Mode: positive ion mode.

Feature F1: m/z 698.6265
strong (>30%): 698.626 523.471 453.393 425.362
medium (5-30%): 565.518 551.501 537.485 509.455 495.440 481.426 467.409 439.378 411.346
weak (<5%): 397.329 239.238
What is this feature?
Level 3: TG 39:0 | C42H80O6 | [M+NH4]+. Retention 553 s.
Peak formulas, by exact mass: 698.626: C42H84NO6+ precursor; 565.518: C36H69O4+; 551.501: C35H67O4+; 537.485: C34H65O4+; 523.471: C33H63O4+; 509.455: C32H61O4+; 495.440: C31H59O4+; 481.426: C30H57O4+; 467.409: C29H55O4+; 453.393: C28H53O4+; 439.378: C27H51O4+; 425.362: C26H49O4+; 411.346: C25H47O4+

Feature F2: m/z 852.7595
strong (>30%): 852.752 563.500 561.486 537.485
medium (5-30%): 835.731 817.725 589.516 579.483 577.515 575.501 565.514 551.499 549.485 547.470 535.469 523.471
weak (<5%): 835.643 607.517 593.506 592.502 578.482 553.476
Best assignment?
Unknown. Retention 547 s.

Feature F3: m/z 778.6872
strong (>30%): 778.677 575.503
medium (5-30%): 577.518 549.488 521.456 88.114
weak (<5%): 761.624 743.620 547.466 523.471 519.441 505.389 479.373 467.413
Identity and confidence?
C48H92NO6+; most likely C48H88O6 as [M+NH4]+. No structure assigned. Class: Glycerolipids. (p = 0.98). Retention 531 s.
Peak formulas, by exact mass: 577.518: C37H69O4+; 575.503: C37H67O4+; 549.488: C35H65O4+; 521.456: C33H61O4+; 467.413: C29H55O4+

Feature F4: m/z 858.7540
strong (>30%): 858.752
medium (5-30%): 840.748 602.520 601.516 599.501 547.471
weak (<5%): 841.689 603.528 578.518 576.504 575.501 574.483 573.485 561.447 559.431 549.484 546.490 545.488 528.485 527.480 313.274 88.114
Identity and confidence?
Composition C54H100NO6+; not identified further. Class: Glycerolipids. (p = 0.92). Retention 558 s.
Peak formulas, by exact mass: 858.752: C54H100NO6+ precursor; 840.748: C54H98NO5+ (H2O lost); 601.516: C39H69O4+; 599.501: C39H67O4+; 578.518: C36H68NO4+; 575.501: C37H67O4+; 573.485: C37H65O4+; 547.471: C35H63O4+; 546.490: C35H64NO3+; 527.480: C36H63O2+; 313.274: C19H37O3+

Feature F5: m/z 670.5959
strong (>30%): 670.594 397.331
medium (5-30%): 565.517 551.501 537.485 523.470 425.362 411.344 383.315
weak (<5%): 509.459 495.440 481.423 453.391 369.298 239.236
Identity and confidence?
Level 3: TG 37:0 | C40H76O6 | [M+NH4]+. Retention 533 s.
Peak formulas, by exact mass: 670.594: C40H80NO6+ precursor; 565.517: C36H69O4+; 551.501: C35H67O4+; 537.485: C34H65O4+; 523.470: C33H63O4+; 495.440: C31H59O4+; 453.391: C28H53O4+; 425.362: C26H49O4+; 411.344: C25H47O4+; 397.331: C24H45O4+; 383.315: C23H43O4+; 369.298: C22H41O4+

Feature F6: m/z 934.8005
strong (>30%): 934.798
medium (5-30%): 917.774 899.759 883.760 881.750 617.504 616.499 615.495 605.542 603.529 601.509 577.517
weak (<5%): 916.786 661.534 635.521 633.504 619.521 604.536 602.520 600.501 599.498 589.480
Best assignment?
Composition C57H108NO8+; not identified further. (p = 0.95). Retention 544 s.
Peak formulas, by exact mass: 934.798: C57H108NO8+ precursor; 917.774: C57H105O8+ (NH3 lost); 635.521: C39H71O6+; 633.504: C39H69O6+; 589.480: C37H65O5+; 577.517: C37H69O4+

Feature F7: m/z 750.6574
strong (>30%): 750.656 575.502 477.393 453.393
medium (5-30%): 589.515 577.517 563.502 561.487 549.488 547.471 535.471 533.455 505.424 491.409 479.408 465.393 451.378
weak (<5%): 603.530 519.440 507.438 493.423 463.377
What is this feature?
Lipid: TG 43:2 (C46H84O6, [M+NH4]+). Only the total of carbons and double bonds is known. Retention 560 s.
Peak formulas, by exact mass: 750.656: C46H88NO6+ precursor; 603.530: C39H71O4+; 589.515: C38H69O4+; 577.517: C37H69O4+; 575.502: C37H67O4+; 563.502: C36H67O4+; 561.487: C36H65O4+; 549.488: C35H65O4+; 547.471: C35H63O4+; 535.471: C34H63O4+; 533.455: C34H61O4+; 519.440: C33H59O4+; 507.438: C32H59O4+; 505.424: C32H57O4+; 493.423: C31H57O4+; 491.409: C31H55O4+; 479.408: C30H55O4+; 477.393: C30H53O4+; 465.393: C29H53O4+; 463.377: C29H51O4+; 453.393: C28H53O4+; 451.378: C28H51O4+

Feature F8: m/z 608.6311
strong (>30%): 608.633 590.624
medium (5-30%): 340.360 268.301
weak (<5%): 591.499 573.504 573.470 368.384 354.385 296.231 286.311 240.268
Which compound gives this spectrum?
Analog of Cer 40:0;O2; mass difference -15.9949, -O. 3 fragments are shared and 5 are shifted. Formula C40H81NO2, [M+H]+. Most simply one oxygen fewer (a deoxy form), position undetermined. The link is tentative. Retention 530 s.
Peak formulas, by exact mass: 608.633: C40H82NO2+ precursor; 590.624: C40H80NO+ (H2O lost); 340.360: C22H46NO+; 286.311: C18H40NO+; 268.301: C18H38N+; 240.268: C16H34N+

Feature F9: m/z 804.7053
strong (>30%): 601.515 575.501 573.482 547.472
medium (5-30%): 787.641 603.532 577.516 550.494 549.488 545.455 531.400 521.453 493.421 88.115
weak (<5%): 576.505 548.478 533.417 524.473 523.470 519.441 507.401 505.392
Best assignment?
triacylglycerol; TG 47:3; C50H90O6; [M+NH4]+. Sum composition; the individual chains are not resolved. Retention 535 s.
Peak formulas, by exact mass: 603.532: C39H71O4+; 601.515: C39H69O4+; 577.516: C37H69O4+; 575.501: C37H67O4+; 549.488: C35H65O4+; 547.472: C35H63O4+; 545.455: C35H61O4+; 521.453: C33H61O4+; 519.441: C33H59O4+; 493.421: C31H57O4+

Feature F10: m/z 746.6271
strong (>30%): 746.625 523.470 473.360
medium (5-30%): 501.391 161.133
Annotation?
C46H84NO6+; most likely C46H80O6 as [M+NH4]+. No structure assigned. (p = 0.95). Retention 548 s.
Structure candidates for C46H80O6 [M+NH4]+, most likely first: CCCCCCCCCCCCCCCC(=O)OCC(COC(=O)CCCCCCCCCCCCC)OC(=O)C(C)c1ccc(CC(C)C)cc1 (in silico) (15%); CCCCCCCCCCCCCCCC(=O)OCC(COC(=O)C(C)c1ccc(CC(C)C)cc1)OC(=O)CCCCCCCCCCCCC (in silico) (4%); other (81%)
Peak formulas, by exact mass: 746.625: C46H84NO6+ precursor; 523.470: C33H63O4+; 501.391: C32H53O4+; 473.360: C30H49O4+; 161.133: C12H17+

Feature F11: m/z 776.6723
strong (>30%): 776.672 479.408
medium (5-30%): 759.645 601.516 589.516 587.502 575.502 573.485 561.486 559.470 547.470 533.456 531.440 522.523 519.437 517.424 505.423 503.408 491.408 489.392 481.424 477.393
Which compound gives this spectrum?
Lipid: TG 45:3 (C48H86O6, [M+NH4]+). Retention 563 s.
Peak formulas, by exact mass: 776.672: C48H90NO6+ precursor; 759.645: C48H87O6+ (NH3 lost); 601.516: C39H69O4+; 589.516: C38H69O4+; 587.502: C38H67O4+; 575.502: C37H67O4+; 573.485: C37H65O4+; 561.486: C36H65O4+; 559.470: C36H63O4+; 547.470: C35H63O4+; 533.456: C34H61O4+; 531.440: C34H59O4+; 522.523: C34H68NO2+; 519.437: C33H59O4+; 517.424: C33H57O4+; 505.423: C32H57O4+; 503.408: C32H55O4+; 491.408: C31H55O4+; 489.392: C31H53O4+; 481.424: C30H57O4+; 479.408: C30H55O4+; 477.393: C30H53O4+

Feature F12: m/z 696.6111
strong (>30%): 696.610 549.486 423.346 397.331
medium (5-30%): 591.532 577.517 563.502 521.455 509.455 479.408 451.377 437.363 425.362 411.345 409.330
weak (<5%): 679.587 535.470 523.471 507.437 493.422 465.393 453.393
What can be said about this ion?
Lipid: TG 39:1 (C42H78O6, [M+NH4]+). Sum composition; the individual chains are not resolved. Retention 535 s.
Peak formulas, by exact mass: 696.610: C42H82NO6+ precursor; 591.532: C38H71O4+; 577.517: C37H69O4+; 563.502: C36H67O4+; 549.486: C35H65O4+; 535.470: C34H63O4+; 523.471: C33H63O4+; 521.455: C33H61O4+; 509.455: C32H61O4+; 507.437: C32H59O4+; 479.408: C30H55O4+; 453.393: C28H53O4+; 451.377: C28H51O4+; 437.363: C27H49O4+; 425.362: C26H49O4+; 423.346: C26H47O4+; 411.345: C25H47O4+; 409.330: C25H45O4+; 397.331: C24H45O4+

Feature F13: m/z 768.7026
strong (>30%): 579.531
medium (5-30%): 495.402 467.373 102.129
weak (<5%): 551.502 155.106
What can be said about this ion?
Tentative composition C47H94NO6+. Retention 541 s.
Peak formulas, by exact mass: 579.531: C37H71O4+; 155.106: C9H15O2+

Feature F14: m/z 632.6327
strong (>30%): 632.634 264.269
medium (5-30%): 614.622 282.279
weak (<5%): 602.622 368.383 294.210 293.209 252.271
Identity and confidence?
Composition C42H82NO2+; not identified further. Class: Sphingolipids. (p = 1.00). Retention 530 s.
Peak formulas, by exact mass: 632.634: C42H82NO2+ precursor; 614.622: C42H80NO+ (H2O lost); 602.622: C41H80NO+ (CH2O lost); 282.279: C18H36NO+; 264.269: C18H34N+; 252.271: C17H34N+

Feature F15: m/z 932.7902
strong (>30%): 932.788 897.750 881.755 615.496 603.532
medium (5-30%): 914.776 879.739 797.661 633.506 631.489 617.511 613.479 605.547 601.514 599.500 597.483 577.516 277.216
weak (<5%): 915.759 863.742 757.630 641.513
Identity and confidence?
Composition C57H106NO8+; not identified further. Class: Glycerolipids. (p = 0.99). Retention 552 s.
Peak formulas, by exact mass: 932.788: C57H106NO8+ precursor; 915.759: C57H103O8+ (NH3 lost); 914.776: C57H104NO7+ (H2O lost); 897.750: C57H101O7+ (H2O + NH3 lost); 879.739: C57H99O6+ (2 H2O + NH3 lost); 757.630: C48H85O6+; 633.506: C39H69O6+; 631.489: C39H67O6+; 617.511: C39H69O5+; 615.496: C39H67O5+; 605.547: C39H73O4+; 603.532: C39H71O4+; 601.514: C39H69O4+; 599.500: C39H67O4+; 577.516: C37H69O4+; 277.216: C18H29O2+

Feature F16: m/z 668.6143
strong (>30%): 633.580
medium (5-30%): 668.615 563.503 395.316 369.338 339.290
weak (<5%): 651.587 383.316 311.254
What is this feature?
[M+NH4]+ of DG 18:1_20:0, C41H78O5 (rule-based lipid annotation). Double-bond positions are not determined. Retention 530 s.
Peak formulas, by exact mass: 668.615: C41H82NO5+ precursor; 633.580: C41H77O4+ (H2O + NH3 lost); 369.338: C23H45O3+; 339.290: C21H39O3+

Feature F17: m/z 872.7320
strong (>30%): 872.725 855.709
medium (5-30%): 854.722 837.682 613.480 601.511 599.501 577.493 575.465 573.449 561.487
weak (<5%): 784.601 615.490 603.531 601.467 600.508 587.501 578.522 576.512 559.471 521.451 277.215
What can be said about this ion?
Composition C54H98NO7+; not identified further. Class: Glycerolipids. (p = 0.97). Retention 533 s.
Peak formulas, by exact mass: 872.725: C54H98NO7+ precursor; 855.709: C54H95O7+ (NH3 lost); 854.722: C54H96NO6+ (H2O lost); 613.480: C39H65O5+; 603.531: C39H71O4+; 599.501: C39H67O4+; 587.501: C38H67O4+; 575.465: C36H63O5+; 573.449: C36H61O5+; 561.487: C36H65O4+; 559.471: C36H63O4+; 277.215: C18H29O2+

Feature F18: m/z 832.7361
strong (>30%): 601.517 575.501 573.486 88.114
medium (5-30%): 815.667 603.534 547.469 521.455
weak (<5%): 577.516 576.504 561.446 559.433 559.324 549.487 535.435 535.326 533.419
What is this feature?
Composition C52H98NO6+; not identified further. Class: Glycerolipids. (p = 0.99). Retention 553 s.
Peak formulas, by exact mass: 603.534: C39H71O4+; 601.517: C39H69O4+; 575.501: C37H67O4+; 573.486: C37H65O4+; 547.469: C35H63O4+; 521.455: C33H61O4+

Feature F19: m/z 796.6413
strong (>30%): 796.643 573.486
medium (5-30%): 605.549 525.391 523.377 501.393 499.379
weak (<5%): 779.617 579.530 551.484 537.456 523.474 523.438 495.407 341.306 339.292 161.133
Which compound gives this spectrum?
Tentative composition C50H86NO6+. Retention 538 s.
Peak formulas, by exact mass: 796.643: C50H86NO6+ precursor; 779.617: C50H83O6+ (NH3 lost); 605.549: C39H73O4+; 573.486: C37H65O4+; 525.391: C34H53O4+; 523.377: C34H51O4+; 501.393: C32H53O4+; 499.379: C32H51O4+; 161.133: C12H17+

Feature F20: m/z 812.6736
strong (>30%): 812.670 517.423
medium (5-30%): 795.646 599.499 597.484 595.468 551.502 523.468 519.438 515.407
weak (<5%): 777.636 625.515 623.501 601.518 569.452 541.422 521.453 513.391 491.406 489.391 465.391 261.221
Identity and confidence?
Level 3: TG 48:6 | C51H86O6 | [M+NH4]+. Sum composition; the individual chains are not resolved. Retention 549 s.
Peak formulas, by exact mass: 812.670: C51H90NO6+ precursor; 795.646: C51H87O6+ (NH3 lost); 777.636: C51H85O5+ (H2O + NH3 lost); 625.515: C41H69O4+; 623.501: C41H67O4+; 601.518: C39H69O4+; 599.499: C39H67O4+; 597.484: C39H65O4+; 595.468: C39H63O4+; 569.452: C37H61O4+; 551.502: C35H67O4+; 541.422: C35H57O4+; 523.468: C33H63O4+; 521.453: C33H61O4+; 519.438: C33H59O4+; 517.423: C33H57O4+; 515.407: C33H55O4+; 513.391: C33H53O4+; 491.406: C31H55O4+; 489.391: C31H53O4+; 465.391: C29H53O4+; 261.221: C18H29O+

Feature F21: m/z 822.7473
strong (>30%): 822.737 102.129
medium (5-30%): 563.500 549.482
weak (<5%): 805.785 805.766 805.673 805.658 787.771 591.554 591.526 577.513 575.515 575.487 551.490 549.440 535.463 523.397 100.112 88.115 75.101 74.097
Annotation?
Composition C51H100NO6+; not identified further. Class: Glycerolipids. (p = 0.95). Retention 567 s.
Peak formulas, by exact mass: 563.500: C36H67O4+

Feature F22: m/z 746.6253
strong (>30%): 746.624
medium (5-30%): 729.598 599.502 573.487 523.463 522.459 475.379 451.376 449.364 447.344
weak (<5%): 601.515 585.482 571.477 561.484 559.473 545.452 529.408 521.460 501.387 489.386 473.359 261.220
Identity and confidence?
Composition C46H84NO6+; not identified further. Class: Glycerolipids. (p = 0.93). Retention 528 s.
Peak formulas, by exact mass: 746.624: C46H84NO6+ precursor; 729.598: C46H81O6+ (NH3 lost); 601.515: C39H69O4+; 599.502: C39H67O4+; 573.487: C37H65O4+; 561.484: C36H65O4+; 559.473: C36H63O4+; 545.452: C35H61O4+; 521.460: C33H61O4+; 475.379: C30H51O4+; 473.359: C30H49O4+; 451.376: C28H51O4+; 449.364: C28H49O4+; 447.344: C28H47O4+; 261.220: C18H29O+

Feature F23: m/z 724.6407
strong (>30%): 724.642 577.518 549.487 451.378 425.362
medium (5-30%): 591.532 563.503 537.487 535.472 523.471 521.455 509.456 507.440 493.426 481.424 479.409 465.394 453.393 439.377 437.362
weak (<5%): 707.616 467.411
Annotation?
[M+NH4]+ of TG 41:1, C44H82O6 (rule-based lipid annotation). Sum composition; the individual chains are not resolved. Retention 555 s.
Peak formulas, by exact mass: 724.642: C44H86NO6+ precursor; 591.532: C38H71O4+; 577.518: C37H69O4+; 563.503: C36H67O4+; 549.487: C35H65O4+; 537.487: C34H65O4+; 535.472: C34H63O4+; 523.471: C33H63O4+; 521.455: C33H61O4+; 509.456: C32H61O4+; 507.440: C32H59O4+; 493.426: C31H57O4+; 481.424: C30H57O4+; 479.409: C30H55O4+; 465.394: C29H53O4+; 453.393: C28H53O4+; 451.378: C28H51O4+; 439.377: C27H51O4+; 437.362: C27H49O4+; 425.362: C26H49O4+

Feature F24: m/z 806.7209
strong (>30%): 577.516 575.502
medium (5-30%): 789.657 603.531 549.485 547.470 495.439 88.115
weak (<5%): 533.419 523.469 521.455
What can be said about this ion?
Composition C50H96NO6+; not identified further. Class: Glycerolipids. (p = 0.98). Retention 551 s.
Peak formulas, by exact mass: 603.531: C39H71O4+; 577.516: C37H69O4+; 575.502: C37H67O4+; 549.485: C35H65O4+; 547.470: C35H63O4+; 521.455: C33H61O4+; 495.439: C31H59O4+

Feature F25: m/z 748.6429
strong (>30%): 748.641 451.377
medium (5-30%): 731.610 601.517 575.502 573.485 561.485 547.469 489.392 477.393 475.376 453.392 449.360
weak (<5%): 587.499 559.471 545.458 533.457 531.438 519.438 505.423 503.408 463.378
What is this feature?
Composition C46H86NO6+; not identified further. Class: Glycerolipids. (p = 0.99). Retention 542 s.
Peak formulas, by exact mass: 748.641: C46H86NO6+ precursor; 601.517: C39H69O4+; 587.499: C38H67O4+; 575.502: C37H67O4+; 573.485: C37H65O4+; 561.485: C36H65O4+; 559.471: C36H63O4+; 547.469: C35H63O4+; 545.458: C35H61O4+; 533.457: C34H61O4+; 531.438: C34H59O4+; 519.438: C33H59O4+; 505.423: C32H57O4+; 503.408: C32H55O4+; 489.392: C31H53O4+; 477.393: C30H53O4+; 475.376: C30H51O4+; 463.378: C29H51O4+; 453.392: C28H53O4+; 451.377: C28H51O4+; 449.360: C28H49O4+

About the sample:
Source: Homo sapiens
Dose: 1 uM
Method: positive ion mode
Time: 7 days
Material: white adipose tissue
Project: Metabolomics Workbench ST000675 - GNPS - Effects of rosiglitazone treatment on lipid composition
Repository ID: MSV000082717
